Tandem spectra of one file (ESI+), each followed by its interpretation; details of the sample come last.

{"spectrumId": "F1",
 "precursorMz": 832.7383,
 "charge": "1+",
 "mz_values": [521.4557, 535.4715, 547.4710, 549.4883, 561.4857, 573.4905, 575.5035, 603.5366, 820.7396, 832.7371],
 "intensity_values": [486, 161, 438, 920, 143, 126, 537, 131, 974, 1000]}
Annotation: Ion formula C52H98NO6+; adduct and structure open. Class: Glycerolipids. Observed at 607 s.
Peak assignments: 521.4557 = C33H61O4+; 535.4715 = C34H63O4+; 547.4710 = C35H63O4+; 549.4883 = C35H65O4+; 561.4857 = C36H65O4+; 573.4905 = C37H65O4+; 575.5035 = C37H67O4+; 603.5366 = C39H71O4+; 832.7371 = precursor

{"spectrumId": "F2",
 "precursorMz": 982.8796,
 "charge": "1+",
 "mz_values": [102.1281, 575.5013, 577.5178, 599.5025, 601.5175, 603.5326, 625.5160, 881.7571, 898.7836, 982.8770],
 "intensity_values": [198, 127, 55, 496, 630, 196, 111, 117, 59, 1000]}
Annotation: Ion formula C63H116NO6+; adduct and structure open. Class: Glycerolipids. Observed at 621 s.
Peak assignments: 575.5013 = C37H67O4+; 577.5178 = C37H69O4+; 599.5025 = C39H67O4+; 601.5175 = C39H69O4+; 603.5326 = C39H71O4+; 625.5160 = C41H69O4+; 881.7571 = C57H101O6+ (loss of C6H15N); 898.7836 = C57H104NO6+ (loss of C6H12); 982.8770 = precursor

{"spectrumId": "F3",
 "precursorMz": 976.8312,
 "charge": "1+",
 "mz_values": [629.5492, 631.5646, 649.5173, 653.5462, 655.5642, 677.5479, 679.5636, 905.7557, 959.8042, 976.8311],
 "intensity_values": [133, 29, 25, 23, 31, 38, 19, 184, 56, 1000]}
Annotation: triacylglycerol; TG 60:8; C63H106O6; [M+NH4]+. Only the total of carbons and double bonds is known. Observed at 633 s.
Peak assignments: 629.5492 = C41H73O4+; 631.5646 = C41H75O4+; 649.5173 = C43H69O4+; 653.5462 = C43H73O4+; 655.5642 = C43H75O4+; 677.5479 = C45H73O4+; 679.5636 = C45H75O4+; 905.7557 = C59H101O6+ (loss of C4H9N); 959.8042 = C63H107O6+ (loss of NH3); 976.8311 = precursor

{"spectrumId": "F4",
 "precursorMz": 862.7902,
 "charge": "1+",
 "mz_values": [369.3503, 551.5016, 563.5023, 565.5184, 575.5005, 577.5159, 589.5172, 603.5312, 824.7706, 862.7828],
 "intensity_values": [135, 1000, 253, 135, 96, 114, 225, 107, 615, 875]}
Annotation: Ion formula C54H104NO6+; adduct and structure open. Class: Glycerolipids. Observed at 635 s.
Peak assignments: 369.3503 = C27H45+; 551.5016 = C35H67O4+; 563.5023 = C36H67O4+; 565.5184 = C36H69O4+; 575.5005 = C37H67O4+; 577.5159 = C37H69O4+; 589.5172 = C38H69O4+; 603.5312 = C39H71O4+; 824.7706 = C51H102NO6+ (loss of C3H2); 862.7828 = precursor

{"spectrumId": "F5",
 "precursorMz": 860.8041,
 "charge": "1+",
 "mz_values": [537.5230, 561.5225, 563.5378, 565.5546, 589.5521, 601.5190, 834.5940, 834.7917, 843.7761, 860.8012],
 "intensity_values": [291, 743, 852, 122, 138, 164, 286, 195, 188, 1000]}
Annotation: Ion formula C55H106NO5+; adduct and structure open. Class: Glycerolipids. Observed at 652 s.
Peak assignments: 537.5230 = C35H69O3+; 561.5225 = C37H69O3+; 563.5378 = C37H71O3+; 565.5546 = C37H73O3+; 589.5521 = C39H73O3+; 834.7917 = C53H104NO5+ (loss of C2H2); 843.7761 = C55H103O5+ (loss of NH3); 860.8012 = precursor

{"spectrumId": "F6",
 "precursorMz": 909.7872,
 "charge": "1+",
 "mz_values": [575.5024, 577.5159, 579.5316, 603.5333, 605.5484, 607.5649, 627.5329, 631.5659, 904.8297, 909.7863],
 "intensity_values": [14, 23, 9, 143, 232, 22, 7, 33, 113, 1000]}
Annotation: Ion formula probably C57H106NaO6+. Observed at 656 s.

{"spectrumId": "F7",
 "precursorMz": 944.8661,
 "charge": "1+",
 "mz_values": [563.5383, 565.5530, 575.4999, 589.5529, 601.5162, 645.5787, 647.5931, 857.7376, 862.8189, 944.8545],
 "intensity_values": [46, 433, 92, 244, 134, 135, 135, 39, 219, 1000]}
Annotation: Ion formula C60H114NO6+; adduct and structure open. Class: Glycerolipids. Observed at 664 s.
Peak assignments: 563.5383 = C37H71O3+; 565.5530 = C37H73O3+; 575.4999 = C37H67O4+; 589.5529 = C39H73O3+; 601.5162 = C39H69O4+; 645.5787 = C42H77O4+; 647.5931 = C42H79O4+; 862.8189 = C55H108NO5+ (loss of C5H6O); 944.8545 = precursor

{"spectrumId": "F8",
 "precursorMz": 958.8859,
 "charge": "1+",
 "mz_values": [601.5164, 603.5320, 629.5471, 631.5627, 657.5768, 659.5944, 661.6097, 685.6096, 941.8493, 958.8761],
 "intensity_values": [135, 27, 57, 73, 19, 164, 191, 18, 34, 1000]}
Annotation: Ion formula probably C61H116NO6+. Observed at 672 s.
Peak assignments: 601.5164 = C39H69O4+; 603.5320 = C39H71O4+; 629.5471 = C41H73O4+; 631.5627 = C41H75O4+; 657.5768 = C43H77O4+; 659.5944 = C43H79O4+; 661.6097 = C43H81O4+; 685.6096 = C45H81O4+; 941.8493 = C61H113O6+ (loss of NH3); 958.8761 = precursor

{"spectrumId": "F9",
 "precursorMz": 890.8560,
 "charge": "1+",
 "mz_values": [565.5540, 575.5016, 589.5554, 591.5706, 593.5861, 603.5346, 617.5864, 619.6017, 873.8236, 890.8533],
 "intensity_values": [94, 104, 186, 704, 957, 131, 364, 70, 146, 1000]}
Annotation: Ion formula C57H112NO5+; adduct and structure open. Class: Glycerolipids. Observed at 677 s.
Peak assignments: 565.5540 = C37H73O3+; 589.5554 = C39H73O3+; 591.5706 = C39H75O3+; 593.5861 = C39H77O3+; 617.5864 = C41H77O3+; 619.6017 = C41H79O3+; 873.8236 = C57H109O5+ (loss of NH3); 890.8533 = precursor

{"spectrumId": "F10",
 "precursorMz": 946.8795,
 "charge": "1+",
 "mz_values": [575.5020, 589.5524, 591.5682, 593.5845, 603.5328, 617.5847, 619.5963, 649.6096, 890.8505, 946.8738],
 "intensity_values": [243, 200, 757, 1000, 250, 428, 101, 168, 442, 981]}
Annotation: Ion formula C60H116NO6+; adduct and structure open. Class: Glycerolipids. Observed at 677 s.
Peak assignments: 575.5020 = C37H67O4+; 589.5524 = C39H73O3+; 591.5682 = C39H75O3+; 593.5845 = C39H77O3+; 603.5328 = C39H71O4+; 617.5847 = C41H77O3+; 649.6096 = C42H81O4+; 890.8505 = C57H112NO5+ (loss of C3H4O); 946.8738 = precursor

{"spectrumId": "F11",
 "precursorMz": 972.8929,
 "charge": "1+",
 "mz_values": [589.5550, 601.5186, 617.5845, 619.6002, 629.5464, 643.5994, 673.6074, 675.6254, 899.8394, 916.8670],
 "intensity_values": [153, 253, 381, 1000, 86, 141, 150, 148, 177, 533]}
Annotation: Ion formula C62H118NO6+; adduct and structure open. Class: Glycerolipids. Observed at 680 s.
Peak assignments: 589.5550 = C39H73O3+; 601.5186 = C39H69O4+; 617.5845 = C41H77O3+; 619.6002 = C41H79O3+; 629.5464 = C41H73O4+; 643.5994 = C43H79O3+; 673.6074 = C44H81O4+; 675.6254 = C44H83O4+; 899.8394 = C59H111O5+ (loss of C3H7NO); 916.8670 = C59H114NO5+ (loss of C3H4O)

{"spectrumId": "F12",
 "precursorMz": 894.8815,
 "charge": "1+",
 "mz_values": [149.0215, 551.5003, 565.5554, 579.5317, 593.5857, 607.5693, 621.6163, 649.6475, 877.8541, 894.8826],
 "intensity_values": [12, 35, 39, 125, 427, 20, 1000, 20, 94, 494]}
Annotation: Ion formula probably C57H116NO5+. Observed at 712 s.
Peak assignments: 593.5857 = C39H77O3+; 621.6163 = C41H81O3+; 877.8541 = C57H113O5+ (loss of NH3); 894.8826 = precursor

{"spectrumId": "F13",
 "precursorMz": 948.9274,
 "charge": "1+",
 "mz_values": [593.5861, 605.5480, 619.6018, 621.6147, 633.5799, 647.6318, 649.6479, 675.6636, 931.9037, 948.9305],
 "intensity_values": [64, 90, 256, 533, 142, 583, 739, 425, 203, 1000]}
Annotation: Ion formula probably C61H122NO5+. Observed at 731 s.
Peak assignments: 593.5861 = C39H77O3+; 619.6018 = C41H79O3+; 621.6147 = C41H81O3+; 647.6318 = C43H83O3+; 649.6479 = C43H85O3+; 675.6636 = C45H87O3+; 931.9037 = C61H119O5+ (loss of NH3); 948.9305 = precursor

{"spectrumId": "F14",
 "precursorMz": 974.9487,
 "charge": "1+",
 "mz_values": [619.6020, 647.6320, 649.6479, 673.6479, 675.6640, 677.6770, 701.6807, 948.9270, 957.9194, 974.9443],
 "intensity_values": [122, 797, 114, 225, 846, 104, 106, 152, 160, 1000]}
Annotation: Ion formula probably C63H124NO5+. Observed at 733 s.
Peak assignments: 619.6020 = C41H79O3+; 647.6320 = C43H83O3+; 649.6479 = C43H85O3+; 673.6479 = C45H85O3+; 675.6640 = C45H87O3+; 677.6770 = C45H89O3+; 701.6807 = C47H89O3+; 948.9270 = C61H122NO5+ (loss of C2H2); 957.9194 = C63H121O5+ (loss of NH3); 974.9443 = precursor

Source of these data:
Sample origin: Mus musculus
Preparation in this study: Plasma from 10-month-old offspring analysed by untargeted QTOF LC-MS; pooled plasma, experiment pool and lipid standard runs included.
Study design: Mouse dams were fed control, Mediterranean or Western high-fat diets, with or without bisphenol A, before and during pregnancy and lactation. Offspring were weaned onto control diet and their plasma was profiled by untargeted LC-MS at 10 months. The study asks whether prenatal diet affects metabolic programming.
Sample: material: plasma; time: 10 months; treatment: maternal control diet plus BPA
Dataset: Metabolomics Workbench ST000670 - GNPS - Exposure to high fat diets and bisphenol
Tags: Metabolomics Workbench, ST000670, MS analysis
